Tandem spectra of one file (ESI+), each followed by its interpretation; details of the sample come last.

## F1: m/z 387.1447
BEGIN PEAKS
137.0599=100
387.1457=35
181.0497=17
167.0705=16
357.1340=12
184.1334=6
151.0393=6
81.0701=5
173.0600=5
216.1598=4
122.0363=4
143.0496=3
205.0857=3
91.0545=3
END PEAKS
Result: Composition C21H23O7+; not identified further. RT = 548 s.
Peaks:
  387.1457 precursor
  357.1340 C20H21O6+ loss of CH2O
  181.0497 C9H9O4+
  173.0600 C11H9O2+
  167.0705 C9H11O3+
  151.0393 C8H7O3+
  137.0599 C8H9O2+
  81.0701 C6H9+

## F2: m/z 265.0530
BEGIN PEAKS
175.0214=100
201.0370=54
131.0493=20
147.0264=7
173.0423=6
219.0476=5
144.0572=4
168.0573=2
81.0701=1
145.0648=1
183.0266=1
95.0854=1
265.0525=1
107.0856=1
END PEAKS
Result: C13H13O4S+; most likely C13H12O4S as [M+H]+. No structure assigned. Likely class: Naphthalenes. RT = 550 s.
Peaks:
  265.0525 precursor
  219.0476 C12H11O2S+ loss of CH2O2
  201.0370 C12H9OS+ loss of CH2O2 + H2O
  175.0214 C10H7OS+ loss of C3H6O3
  173.0423 C11H9S+ loss of C2H4O4
  147.0264 C9H7S+ loss of C4H6O4
  131.0493 C9H7O+ loss of C4H6O3S

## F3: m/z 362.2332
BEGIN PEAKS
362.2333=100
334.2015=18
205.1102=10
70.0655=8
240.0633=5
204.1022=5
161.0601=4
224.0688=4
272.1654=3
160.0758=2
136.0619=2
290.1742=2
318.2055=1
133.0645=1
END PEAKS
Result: Best ion formula, uncertain: C21H32NO4+. RT = 550 s.
Peaks:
  362.2333 precursor
  334.2015 C19H28NO4+ loss of C2H4
  318.2055 C19H28NO3+ loss of C2H4O
  290.1742 C17H24NO3+ loss of C4H8O
  272.1654 C17H22NO2+ loss of C4H10O2
  205.1102 C12H15NO2+•
  204.1022 C12H14NO2+ loss of C9H18O2
  161.0601 C10H9O2+
  160.0758 C10H10NO+
  133.0645 C9H9O+
  70.0655 C4H8N+

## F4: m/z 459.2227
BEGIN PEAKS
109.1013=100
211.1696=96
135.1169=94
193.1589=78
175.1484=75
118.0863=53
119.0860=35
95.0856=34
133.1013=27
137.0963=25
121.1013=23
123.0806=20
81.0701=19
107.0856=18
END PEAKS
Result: C22H35O10+; most likely C22H34O10 as [M+H]+. No structure assigned. Likely class: Fatty Acyls. RT = 551 s.
Peaks:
  211.1696 C13H23O2+
  193.1589 C13H21O+
  175.1484 C13H19+
  137.0963 C9H13O+
  135.1169 C10H15+
  133.1013 C10H13+
  123.0806 C8H11O+
  119.0860 C9H11+
  109.1013 C8H13+
  107.0856 C8H11+
  95.0856 C7H11+
  81.0701 C6H9+
Possible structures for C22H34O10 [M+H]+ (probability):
  0.51 CC1=CC(=O)CC(C)(C)C1CCC(C)OC1OC(COC(=O)CC(=O)O)C(O)C(O)C1O
  0.49 other

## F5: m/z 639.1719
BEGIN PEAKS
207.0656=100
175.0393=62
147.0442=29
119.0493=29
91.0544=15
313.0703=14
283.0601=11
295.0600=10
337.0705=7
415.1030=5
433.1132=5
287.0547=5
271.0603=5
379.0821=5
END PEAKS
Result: C32H31O14+; most likely C32H30O14 as [M+H]+. No structure assigned. Likely class: Flavonoids. RT = 552 s.
Peaks:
  433.1132 C21H21O10+
  415.1030 C21H19O9+
  379.0821 C21H15O7+
  337.0705 C19H13O6+
  313.0703 C17H13O6+
  295.0600 C17H11O5+
  287.0547 C15H11O6+
  283.0601 C16H11O5+
  271.0603 C15H11O5+
  207.0656 C11H11O4+
  175.0393 C10H7O3+
  147.0442 C9H7O2+
  119.0493 C8H7O+
  91.0544 C7H7+
Possible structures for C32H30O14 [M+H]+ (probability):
  0.44 COc1cc(C=CC(=O)OC2C(c3c(O)cc4oc(-c5ccc(O)cc5)cc(=O)c4c3O)OC(CO)C(O)C2O)cc(OC)c1O
  0.04 COc1cc(C=CC(=O)Oc2cc3oc(-c4ccc(O)cc4)cc(=O)c3c(O)c2C2OC(CO)C(O)C(O)C2O)cc(OC)c1O
  0.52 other

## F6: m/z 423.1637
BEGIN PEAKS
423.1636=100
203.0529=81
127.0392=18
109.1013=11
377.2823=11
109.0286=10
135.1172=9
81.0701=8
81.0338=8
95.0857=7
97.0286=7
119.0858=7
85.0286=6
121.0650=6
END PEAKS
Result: C19H28NaO9+; most likely C19H28O9 as [M+Na]+. No structure assigned. RT = 553 s.
Peaks:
  423.1636 precursor
  203.0529 C6H12NaO6+
  135.1172 C10H15+
  127.0392 C6H7O3+
  121.0650 C8H9O+
  119.0858 C9H11+
  109.1013 C8H13+
  109.0286 C6H5O2+
  97.0286 C5H5O2+
  95.0857 C7H11+
  85.0286 C4H5O2+
  81.0701 C6H9+
  81.0338 C5H5O+

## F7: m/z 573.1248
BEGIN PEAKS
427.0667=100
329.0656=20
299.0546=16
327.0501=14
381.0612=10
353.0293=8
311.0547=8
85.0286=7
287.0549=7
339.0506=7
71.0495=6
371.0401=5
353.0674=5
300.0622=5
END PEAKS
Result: C27H25O14+; most likely C27H24O14 as [M+H]+. No structure assigned. Likely class: Flavonoids. RT = 554 s.
Peaks:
  427.0667 C21H15O10+ loss of C6H10O4
  381.0612 C20H13O8+ loss of C7H12O6
  371.0401 C18H11O9+
  353.0674 C19H13O7+
  339.0506 C18H11O7+
  329.0656 C17H13O7+
  327.0501 C17H11O7+
  311.0547 C17H11O6+
  299.0546 C16H11O6+
  287.0549 C15H11O6+
  85.0286 C4H5O2+
  71.0495 C4H7O+

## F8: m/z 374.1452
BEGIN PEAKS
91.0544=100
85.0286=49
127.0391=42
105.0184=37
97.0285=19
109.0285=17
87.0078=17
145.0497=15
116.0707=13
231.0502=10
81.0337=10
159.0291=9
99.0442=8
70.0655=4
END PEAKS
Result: Composition C16H24NO9+; not identified further. Likely class: Organooxygen compounds. RT = 555 s.
Peaks:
  231.0502 C9H11O7+ loss of C7H13NO2
  159.0291 C6H7O5+
  145.0497 C6H9O4+
  127.0391 C6H7O3+
  109.0285 C6H5O2+
  105.0184 C3H5O4+
  99.0442 C5H7O2+
  97.0285 C5H5O2+
  91.0544 C7H7+
  87.0078 C3H3O3+
  85.0286 C4H5O2+
  81.0337 C5H5O+

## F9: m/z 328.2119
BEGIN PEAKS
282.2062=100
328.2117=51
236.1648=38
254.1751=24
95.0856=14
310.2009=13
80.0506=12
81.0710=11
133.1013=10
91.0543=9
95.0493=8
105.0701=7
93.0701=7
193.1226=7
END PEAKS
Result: Composition C17H30NO5+; not identified further. RT = 555 s.
Peaks:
  328.2117 precursor
  310.2009 C17H28NO4+ loss of H2O
  282.2062 C16H28NO3+ loss of CH2O2
  254.1751 C14H24NO3+ loss of C3H6O2
  236.1648 C14H22NO2+ loss of C3H8O3
  193.1226 C12H17O2+ loss of C5H13NO3
  133.1013 C10H13+ loss of C7H17NO5
  105.0701 C8H9+
  95.0856 C7H11+
  95.0493 C6H7O+
  93.0701 C7H9+
  91.0543 C7H7+

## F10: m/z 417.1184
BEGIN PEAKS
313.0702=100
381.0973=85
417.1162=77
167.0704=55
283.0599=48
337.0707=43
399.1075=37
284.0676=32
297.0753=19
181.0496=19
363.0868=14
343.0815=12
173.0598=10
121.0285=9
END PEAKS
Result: Composition C21H21O9+; not identified further. Likely class: Flavonoids. RT = 555 s.
Peaks:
  417.1162 precursor
  399.1075 C21H19O8+ loss of H2O
  381.0973 C21H17O7+ loss of 2 H2O
  363.0868 C21H15O6+ loss of 3 H2O
  343.0815 C18H15O7+ loss of C3H6O2
  337.0707 C19H13O6+ loss of C2H8O3
  313.0702 C17H13O6+ loss of C4H8O3
  297.0753 C17H13O5+ loss of C4H8O4
  284.0676 C16H12O5+•
  283.0599 C16H11O5+ loss of C5H10O4
  181.0496 C9H9O4+
  173.0598 C11H9O2+
  167.0704 C9H11O3+
  121.0285 C7H5O2+

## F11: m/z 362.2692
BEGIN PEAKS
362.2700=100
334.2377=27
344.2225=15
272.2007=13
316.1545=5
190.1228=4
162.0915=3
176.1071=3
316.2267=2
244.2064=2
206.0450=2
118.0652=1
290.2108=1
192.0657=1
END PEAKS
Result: Composition C22H36NO3+; not identified further. RT = 558 s.
Peaks:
  362.2700 precursor
  334.2377 C20H32NO3+ loss of C2H4
  316.2267 C20H30NO2+ loss of C2H6O
  290.2108 C18H28NO2+ loss of C4H8O
  272.2007 C18H26NO+ loss of C4H10O2
  244.2064 C17H26N+ loss of C5H10O3
  192.0657 C10H10NO3+ loss of C12H26
  190.1228 C12H16NO+ loss of C10H20O2
  176.1071 C11H14NO+ loss of C11H22O2
  162.0915 C10H12NO+
  118.0652 C8H8N+

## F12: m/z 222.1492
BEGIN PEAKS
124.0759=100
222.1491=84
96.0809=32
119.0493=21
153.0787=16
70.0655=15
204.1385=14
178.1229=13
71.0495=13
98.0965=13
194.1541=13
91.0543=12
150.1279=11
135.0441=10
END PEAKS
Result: Composition C13H20NO2+; not identified further. RT = 560 s.
Peaks:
  222.1491 precursor
  204.1385 C13H18NO+ loss of H2O
  194.1541 C12H20NO+ loss of CO
  178.1229 C11H16NO+ loss of C2H4O
  153.0787 C8H11NO2+•
  150.1279 C10H16N+ loss of C3H4O2
  135.0441 C8H7O2+ loss of C5H13N
  124.0759 C7H10NO+ loss of C6H10O
  119.0493 C8H7O+ loss of C5H13NO
  98.0965 C6H12N+ loss of C7H8O2
  96.0809 C6H10N+ loss of C7H10O2
  91.0543 C7H7+ loss of C6H13NO2
  71.0495 C4H7O+ loss of C9H13NO
  70.0655 C4H8N+ loss of C9H12O2

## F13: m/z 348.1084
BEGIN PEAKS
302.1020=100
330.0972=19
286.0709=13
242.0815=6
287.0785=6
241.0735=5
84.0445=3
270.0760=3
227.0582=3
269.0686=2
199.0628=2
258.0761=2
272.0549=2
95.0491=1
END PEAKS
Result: Ion C17H18NO7+; neutral C17H17NO7, RDBE 10; structure open. RT = 562 s.
Peaks:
  330.0972 C17H16NO6+ loss of H2O
  302.1020 C16H16NO5+ loss of CH2O2
  286.0709 C15H12NO5+ loss of C2H6O2
  242.0815 C14H12NO3+ loss of C3H6O4

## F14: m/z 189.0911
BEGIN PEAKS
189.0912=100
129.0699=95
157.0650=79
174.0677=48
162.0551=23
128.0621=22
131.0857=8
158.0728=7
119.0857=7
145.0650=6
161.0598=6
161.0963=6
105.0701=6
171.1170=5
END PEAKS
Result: Composition C12H13O2+; not identified further. RT = 564 s.
Peaks:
  189.0912 precursor
  174.0677 C11H10O2+•
  161.0963 C11H13O+ loss of CO
  161.0598 C10H9O2+ loss of C2H4
  157.0650 C11H9O+ loss of CH4O
  145.0650 C10H9O+ loss of C2H4O
  131.0857 C10H11+ loss of C2H2O2
  129.0699 C10H9+ loss of C2H4O2
  128.0621 C10H8+•
  119.0857 C9H11+ loss of C3H2O2
  105.0701 C8H9+ loss of C4H4O2

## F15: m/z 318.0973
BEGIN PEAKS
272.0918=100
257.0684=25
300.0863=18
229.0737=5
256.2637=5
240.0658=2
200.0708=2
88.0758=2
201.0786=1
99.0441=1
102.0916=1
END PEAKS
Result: C16H16NO6+; most likely C16H15NO6 as [M+H]+. No structure assigned. RT = 565 s.
Peaks:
  300.0863 C16H14NO5+ loss of H2O
  272.0918 C15H14NO4+ loss of CH2O2
  257.0684 C14H11NO4+•

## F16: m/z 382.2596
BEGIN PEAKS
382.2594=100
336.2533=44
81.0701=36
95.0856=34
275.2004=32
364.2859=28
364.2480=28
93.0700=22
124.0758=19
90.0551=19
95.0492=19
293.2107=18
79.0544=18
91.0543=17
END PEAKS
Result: Composition C21H36NO5+; not identified further. RT = 568 s.
Peaks:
  382.2594 precursor
  364.2480 C21H34NO4+ loss of H2O
  336.2533 C20H34NO3+ loss of CH2O2
  293.2107 C18H29O3+ loss of C3H7NO2
  275.2004 C18H27O2+ loss of C3H9NO3
  124.0758 C7H10NO+
  95.0856 C7H11+
  95.0492 C6H7O+
  93.0700 C7H9+
  91.0543 C7H7+
  90.0551 C3H8NO2+
  81.0701 C6H9+
  79.0544 C6H7+

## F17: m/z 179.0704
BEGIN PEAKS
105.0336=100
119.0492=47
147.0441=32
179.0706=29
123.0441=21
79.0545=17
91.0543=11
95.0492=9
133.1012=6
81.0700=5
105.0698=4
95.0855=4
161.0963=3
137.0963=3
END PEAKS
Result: Composition C10H11O3+; not identified further. RT = 568 s.
Peaks:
  179.0706 precursor
  147.0441 C9H7O2+ loss of CH4O
  123.0441 C7H7O2+ loss of C3H4O
  119.0492 C8H7O+ loss of C2H4O2
  105.0698 C8H9+ loss of C2H2O3
  105.0336 C7H5O+ loss of C3H6O2
  95.0492 C6H7O+ loss of C4H4O2
  91.0543 C7H7+ loss of C3H4O3
  81.0700 C6H9+ loss of C4H2O3
  79.0545 C6H7+ loss of C4H4O3

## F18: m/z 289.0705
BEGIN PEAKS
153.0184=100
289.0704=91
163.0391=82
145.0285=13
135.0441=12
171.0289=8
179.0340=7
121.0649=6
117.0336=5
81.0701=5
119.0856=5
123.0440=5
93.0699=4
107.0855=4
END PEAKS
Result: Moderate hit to Eriodictyol, O=C1CC(c2ccc(O)c(O)c2)Oc2cc(O)cc(O)c21; C15H12O6 as [M+H]+. The formula is firmer than the structure. Alternative with the same formula: O=C1c2cc(O)cc(O)c2OCC1c1ccc(O)c(O)c1. (Flavonoids). RT = 568 s.
Peaks:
  289.0704 precursor
  179.0340 C9H7O4+ loss of C6H6O2
  171.0289 C7H7O5+ loss of C8H6O
  163.0391 C9H7O3+ loss of C6H6O3
  153.0184 C7H5O4+ loss of C8H8O2
  145.0285 C9H5O2+ loss of C6H8O4
  135.0441 C8H7O2+ loss of C7H6O4
  123.0440 C7H7O2+ loss of C8H6O4
  117.0336 C8H5O+ loss of C7H8O5

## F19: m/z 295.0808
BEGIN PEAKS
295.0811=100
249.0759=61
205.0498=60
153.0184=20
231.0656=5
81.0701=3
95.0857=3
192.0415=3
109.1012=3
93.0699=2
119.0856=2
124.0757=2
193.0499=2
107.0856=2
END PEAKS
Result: Composition C14H15O7+; not identified further. Likely class: Benzopyrans. RT = 569 s.
Peaks:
  295.0811 precursor
  249.0759 C13H13O5+ loss of CH2O2
  231.0656 C13H11O4+ loss of CH2O2 + H2O
  205.0498 C11H9O4+ loss of C3H6O3
  153.0184 C7H5O4+ loss of C7H10O3
  95.0857 C7H11+ loss of C7H4O7
  81.0701 C6H9+

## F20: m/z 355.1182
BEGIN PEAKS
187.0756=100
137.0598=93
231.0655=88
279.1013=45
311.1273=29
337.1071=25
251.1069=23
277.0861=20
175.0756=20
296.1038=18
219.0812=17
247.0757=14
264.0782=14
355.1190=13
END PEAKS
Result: Composition C20H19O6+; not identified further. RT = 571 s.
Peaks:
  355.1190 precursor
  337.1071 C20H17O5+ loss of H2O
  311.1273 C19H19O4+ loss of CO2
  296.1038 C18H16O4+•
  279.1013 C18H15O3+ loss of C2H4O3
  277.0861 C18H13O3+ loss of C2H6O3
  264.0782 C17H12O3+•
  251.1069 C17H15O2+ loss of C3H4O4
  247.0757 C17H11O2+ loss of C3H8O4
  231.0655 C13H11O4+ loss of C7H8O2
  219.0812 C16H11O+ loss of C4H8O5
  187.0756 C12H11O2+ loss of C8H8O4
  175.0756 C11H11O2+ loss of C9H8O4
  137.0598 C8H9O2+

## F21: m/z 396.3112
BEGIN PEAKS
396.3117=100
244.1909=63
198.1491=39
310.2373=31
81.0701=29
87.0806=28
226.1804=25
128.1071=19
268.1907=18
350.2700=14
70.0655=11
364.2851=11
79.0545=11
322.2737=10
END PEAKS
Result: Composition C23H42NO4+; not identified further. RT = 572 s.
Peaks:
  396.3117 precursor
  364.2851 C22H38NO3+ loss of CH4O
  350.2700 C21H36NO3+ loss of C2H6O
  322.2737 C20H36NO2+ loss of C3H6O2
  310.2373 C18H32NO3+ loss of C5H10O
  268.1907 C15H26NO3+ loss of C8H16O
  244.1909 C13H26NO3+ loss of C10H16O
  226.1804 C13H24NO2+ loss of C10H18O2
  198.1491 C11H20NO2+ loss of C12H22O2
  128.1071 C7H14NO+
  87.0806 C5H11O+
  81.0701 C6H9+
  79.0545 C6H7+
  70.0655 C4H8N+

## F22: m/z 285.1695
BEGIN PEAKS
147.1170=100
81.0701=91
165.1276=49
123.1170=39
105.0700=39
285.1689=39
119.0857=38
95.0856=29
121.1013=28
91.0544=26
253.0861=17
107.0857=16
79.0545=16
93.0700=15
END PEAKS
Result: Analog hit: FA 12:2;O2 | [M+H]+ | delta +56.0262 | +C3H4O. That gives C15H24O5 ([M+H]+). The formula is firmer than the structure. RT = 573 s.
Peaks:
  285.1689 precursor
  165.1276 C11H17O+ loss of C4H8O4
  147.1170 C11H15+ loss of C4H10O5
  123.1170 C9H15+ loss of C6H10O5
  119.0857 C9H11+ loss of C6H14O5
  107.0857 C8H11+ loss of C7H14O5
  105.0700 C8H9+ loss of C7H16O5
  95.0856 C7H11+ loss of C8H14O5
  93.0700 C7H9+ loss of C8H16O5
  91.0544 C7H7+ loss of C8H18O5
  81.0701 C6H9+
  79.0545 C6H7+

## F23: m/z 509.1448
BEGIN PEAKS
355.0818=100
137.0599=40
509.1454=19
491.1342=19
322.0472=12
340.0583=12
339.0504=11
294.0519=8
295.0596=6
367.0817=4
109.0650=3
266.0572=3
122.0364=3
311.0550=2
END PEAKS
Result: Composition C27H25O10+; not identified further. RT = 574 s.
Peaks:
  509.1454 precursor
  491.1342 C27H23O9+ loss of H2O
  355.0818 C19H15O7+ loss of C8H10O3
  340.0583 C18H12O7+•
  339.0504 C18H11O7+ loss of C9H14O3
  322.0472 C18H10O6+•
  295.0596 C17H11O5+
  137.0599 C8H9O2+

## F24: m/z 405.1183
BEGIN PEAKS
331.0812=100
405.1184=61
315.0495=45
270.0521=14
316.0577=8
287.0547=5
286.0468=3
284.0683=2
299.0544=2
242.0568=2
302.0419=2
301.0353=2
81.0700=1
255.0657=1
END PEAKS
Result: C20H21O9+; most likely C20H20O9 as [M+H]+. No structure assigned. Likely class: Flavonoids. RT = 574 s.
Peaks:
  405.1184 precursor
  331.0812 C17H15O7+ loss of C3H6O2
  315.0495 C16H11O7+ loss of C4H10O2
  287.0547 C15H11O6+ loss of C5H10O3
  270.0521 C15H10O5+•

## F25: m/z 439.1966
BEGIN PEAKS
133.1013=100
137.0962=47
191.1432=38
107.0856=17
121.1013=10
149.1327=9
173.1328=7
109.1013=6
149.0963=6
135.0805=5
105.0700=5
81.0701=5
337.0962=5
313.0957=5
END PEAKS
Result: Composition C22H31O9+; not identified further. RT = 574 s.
Peaks:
  191.1432 C13H19O+
  173.1328 C13H17+
  149.1327 C11H17+
  149.0963 C10H13O+
  137.0962 C9H13O+
  135.0805 C9H11O+
  133.1013 C10H13+
  109.1013 C8H13+
  107.0856 C8H11+
  105.0700 C8H9+
  81.0701 C6H9+

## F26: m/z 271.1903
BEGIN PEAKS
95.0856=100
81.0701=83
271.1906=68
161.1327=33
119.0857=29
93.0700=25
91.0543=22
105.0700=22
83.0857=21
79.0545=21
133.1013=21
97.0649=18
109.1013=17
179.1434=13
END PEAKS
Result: Composition C15H27O4+; not identified further. RT = 574 s.
Peaks:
  271.1906 precursor
  179.1434 C12H19O+ loss of C3H8O3
  161.1327 C12H17+ loss of C3H10O4
  133.1013 C10H13+ loss of C5H14O4
  119.0857 C9H11+ loss of C6H16O4
  109.1013 C8H13+ loss of C7H14O4
  105.0700 C8H9+ loss of C7H18O4
  97.0649 C6H9O+ loss of C9H18O3
  95.0856 C7H11+ loss of C8H16O4
  93.0700 C7H9+ loss of C8H18O4
  91.0543 C7H7+ loss of C8H20O4
  83.0857 C6H11+ loss of C9H16O4
  81.0701 C6H9+ loss of C9H18O4
  79.0545 C6H7+ loss of C9H20O4

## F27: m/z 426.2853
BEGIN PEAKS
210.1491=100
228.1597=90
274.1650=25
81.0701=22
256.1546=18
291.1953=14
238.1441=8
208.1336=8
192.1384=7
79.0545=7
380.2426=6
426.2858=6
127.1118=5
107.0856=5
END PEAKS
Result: Composition C23H40NO6+; not identified further. RT = 575 s.
Peaks:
  426.2858 precursor
  380.2426 C21H34NO5+ loss of C2H6O
  291.1953 C18H27O3+ loss of C5H13NO3
  274.1650 C13H24NO5+ loss of C10H16O
  256.1546 C13H22NO4+ loss of C10H18O2
  238.1441 C13H20NO3+ loss of C10H20O3
  228.1597 C12H22NO3+ loss of C11H18O3
  210.1491 C12H20NO2+
  208.1336 C12H18NO2+
  192.1384 C12H18NO+
  127.1118 C8H15O+
  107.0856 C8H11+
  81.0701 C6H9+
  79.0545 C6H7+

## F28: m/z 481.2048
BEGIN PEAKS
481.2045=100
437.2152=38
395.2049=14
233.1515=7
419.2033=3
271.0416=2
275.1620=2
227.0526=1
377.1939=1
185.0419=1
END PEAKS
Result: C22H34NaO10+; most likely C22H34O10 as [M+Na]+. No structure assigned. RT = 577 s.
Peaks:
  481.2045 precursor
  437.2152 C21H34NaO8+ loss of CO2
  419.2033 C21H32NaO7+ loss of CH2O3
  395.2049 C19H32NaO7+ loss of C3H2O3
  275.1620 C15H24NaO3+
  271.0416 C9H12NaO8+
  233.1515 C13H22NaO2+
Possible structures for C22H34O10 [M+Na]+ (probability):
  0.35 CC1=CC(=O)CC(C)(C)C1CCC(C)OC1OC(COC(=O)CC(=O)O)C(O)C(O)C1O
  0.65 other

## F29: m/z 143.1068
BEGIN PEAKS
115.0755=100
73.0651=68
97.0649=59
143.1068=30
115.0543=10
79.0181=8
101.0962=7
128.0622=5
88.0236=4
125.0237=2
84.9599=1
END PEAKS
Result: Composition C8H15O2+; not identified further. RT = 577 s.
Peaks:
  143.1068 precursor
  115.0755 C6H11O2+ loss of C2H4
  101.0962 C6H13O+ loss of C2H2O
  97.0649 C6H9O+ loss of C2H6O
  73.0651 C4H9O+ loss of C4H6O
Possible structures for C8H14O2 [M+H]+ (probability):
  0.27 ethyl 3-hexenoate, CCC=CCC(=O)OCC
  0.73 other

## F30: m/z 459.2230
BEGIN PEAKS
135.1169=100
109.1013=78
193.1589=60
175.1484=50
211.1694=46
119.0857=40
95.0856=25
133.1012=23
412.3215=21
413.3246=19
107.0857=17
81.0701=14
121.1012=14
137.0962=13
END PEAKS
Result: C22H35O10+; most likely C22H34O10 as [M+H]+. No structure assigned. Likely class: Fatty Acyls. RT = 578 s.
Peaks:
  211.1694 C13H23O2+
  193.1589 C13H21O+
  175.1484 C13H19+
  137.0962 C9H13O+
  135.1169 C10H15+
  133.1012 C10H13+
  119.0857 C9H11+
  109.1013 C8H13+
  107.0857 C8H11+
  95.0856 C7H11+
  81.0701 C6H9+
Possible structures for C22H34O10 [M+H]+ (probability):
  0.50 CC1=CC(=O)CC(C)(C)C1CCC(C)OC1OC(COC(=O)CC(=O)O)C(O)C(O)C1O
  0.50 other

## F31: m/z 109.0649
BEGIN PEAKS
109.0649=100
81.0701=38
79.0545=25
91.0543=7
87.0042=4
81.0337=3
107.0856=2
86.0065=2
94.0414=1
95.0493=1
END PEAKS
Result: Composition C7H9O+; not identified further. RT = 581 s.
Peaks:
  109.0649 precursor
  91.0543 C7H7+ loss of H2O
  81.0701 C6H9+ loss of CO
  81.0337 C5H5O+ loss of C2H4
  79.0545 C6H7+ loss of CH2O

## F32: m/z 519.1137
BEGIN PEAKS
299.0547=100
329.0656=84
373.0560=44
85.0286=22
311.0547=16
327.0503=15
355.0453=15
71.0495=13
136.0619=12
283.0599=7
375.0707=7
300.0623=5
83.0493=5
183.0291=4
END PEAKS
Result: C24H23O13+; most likely C24H22O13 as [M+H]+. No structure assigned. Likely class: Flavonoids. RT = 582 s.
Peaks:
  375.0707 C18H15O9+ loss of C6H8O4
  373.0560 C18H13O9+ loss of C6H10O4
  355.0453 C18H11O8+ loss of C6H12O5
  329.0656 C17H13O7+ loss of C7H10O6
  327.0503 C17H11O7+ loss of C7H12O6
  311.0547 C17H11O6+
  299.0547 C16H11O6+
  283.0599 C16H11O5+
  183.0291 C8H7O5+
  85.0286 C4H5O2+
  83.0493 C5H7O+
  71.0495 C4H7O+

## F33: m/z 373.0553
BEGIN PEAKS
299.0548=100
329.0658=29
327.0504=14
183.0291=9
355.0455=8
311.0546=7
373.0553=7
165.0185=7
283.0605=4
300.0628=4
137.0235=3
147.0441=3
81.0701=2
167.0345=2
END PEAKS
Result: Composition C18H13O9+; not identified further. Co-elutes with F32, which gives this ion as a fragment: possibly formed in the source. RT = 583 s.
Peaks:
  373.0553 precursor
  355.0455 C18H11O8+ loss of H2O
  329.0658 C17H13O7+ loss of CO2
  327.0504 C17H11O7+ loss of CH2O2
  311.0546 C17H11O6+ loss of CH2O3
  299.0548 C16H11O6+ loss of C2H2O3
  183.0291 C8H7O5+ loss of C10H6O4
  165.0185 C8H5O4+

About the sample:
Study organism: Solanum lycopersicum
Acquired on: Q Exactive
Preparation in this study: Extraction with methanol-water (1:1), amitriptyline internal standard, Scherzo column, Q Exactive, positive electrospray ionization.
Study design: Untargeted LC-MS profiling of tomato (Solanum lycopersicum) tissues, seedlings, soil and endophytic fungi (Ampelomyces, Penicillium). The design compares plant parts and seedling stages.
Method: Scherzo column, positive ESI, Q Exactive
Extract: methanol-water (1:1)
Project: Tomato Endophyte Positive Mode
Accession: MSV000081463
